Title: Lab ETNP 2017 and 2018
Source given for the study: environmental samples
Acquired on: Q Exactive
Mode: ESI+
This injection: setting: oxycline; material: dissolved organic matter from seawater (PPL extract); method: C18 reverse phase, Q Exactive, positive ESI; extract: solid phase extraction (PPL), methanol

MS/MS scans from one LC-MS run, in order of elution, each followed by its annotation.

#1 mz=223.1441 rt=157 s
223.1436: 100 C12H19N2O2+ precursor
205.1337: 31 C12H17N2O+ (loss of H2O)
199.9966: 5
187.1230: 10 C12H15N2+ (loss of 2 H2O)
176.9804: 6
172.0991: 3 C11H12N2+•
150.1155: 4 C9H14N2+•
149.0233: 3
147.0912: 2 C9H11N2+ (loss of C3H8O2)
135.0912: 4 C8H11N2+ (loss of C4H8O2)
Composition C12H19N2O2+; not identified further.

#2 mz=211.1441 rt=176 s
211.1443: 60 C11H19N2O2+ precursor
194.1179: 8 C11H16NO2+ (loss of NH3)
193.1338: 43 C11H17N2O+ (loss of H2O)
100.0756: 10 C5H10NO+
84.0809: 100 C5H10N+
Likely formula C11H18N2O2 ([M+H]+, ion C11H19N2O2+).
Ranked candidates for C11H18N2O2 [M+H]+: 6% 1-[(2S)-piperidine-2-carbonyl]pyrrolidine-2-carbaldehyde, O=CC1CCCN1C(=O)C1CCCCN1; 5% 3-[[(Z)-4-oxopent-2-en-2-yl]amino]azepan-2-one, CC(=O)C=C(C)NC1CCCCNC1=O; 4% 3-(2-oxopiperidin-1-yl)azepan-2-one, O=C1NCCCCC1N1CCCCC1=O; 85% something else

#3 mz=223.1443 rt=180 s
223.1443: 100 C12H19N2O2+ precursor
206.1171: 6 C12H16NO2+ (loss of NH3)
205.1343: 19 C12H17N2O+ (loss of H2O)
199.9965: 7
191.1179: 22 C11H15N2O+ (loss of CH4O)
178.1225: 5 C11H16NO+ (loss of CH3NO)
176.9811: 8
163.0865: 5 C9H11N2O+ (loss of C3H8O)
121.0651: 8 C8H9O+
120.0808: 5 C8H10N+
Ion formula probably C12H19N2O2+.

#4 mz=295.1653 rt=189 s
295.1663: 100 C15H23N2O4+ precursor
278.1390: 27 C15H20NO4+ (loss of NH3)
277.1540: 15 C15H21N2O3+ (loss of H2O)
277.1147: 10
250.1437: 83 C14H20NO3+ (loss of CH3NO)
219.0576: 6
161.1077: 8 C10H13N2+
124.0758: 6 C7H10NO+
119.0853: 5 C9H11+
90.9768: 7
Composition C15H23N2O4+; not identified further.

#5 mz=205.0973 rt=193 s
205.0970: 100 C11H13N2O2+ precursor
187.0860: 2 C11H11N2O+ (loss of H2O)
163.1116: 3
161.0710: 52 C9H9N2O+ (loss of C2H4O)
160.0759: 4 C10H10NO+ (loss of CH3NO)
159.1169: 3
145.1011: 3
Composition C11H13N2O2+; not identified further.

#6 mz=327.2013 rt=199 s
177.1122: 11 C8H17O4+
133.0860: 58 C6H13O3+
89.0598: 100 C4H9O2+
Composition C14H31O8+; not identified further. Class: Organooxygen compounds.

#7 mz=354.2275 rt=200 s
354.2283: 100 C19H32NO5+ precursor
337.1350: 4
336.2181: 8 C19H30NO4+ (loss of H2O)
336.1490: 4
319.1552: 4
313.1154: 9
301.1439: 3
140.1070: 50 C8H14NO+
123.1043: 6
122.0968: 4 C8H12N+
Composition C19H32NO5+; not identified further.

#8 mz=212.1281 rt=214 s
212.1284: 83 C11H18NO3+ precursor
194.1174: 25 C11H16NO2+ (loss of H2O)
167.1067: 100 C10H15O2+ (loss of CH3NO)
166.1593: 7
166.1223: 7 C10H16NO+ (loss of CH2O2)
152.1068: 8 C9H14NO+ (loss of C2H4O2)
149.0961: 7 C10H13O+ (loss of CH5NO2)
138.0912: 7 C8H12NO+ (loss of C3H6O2)
126.0914: 9 C7H12NO+ (loss of C4H6O2)
125.0961: 30 C8H13O+ (loss of C3H5NO2)
Composition C11H18NO3+; not identified further.
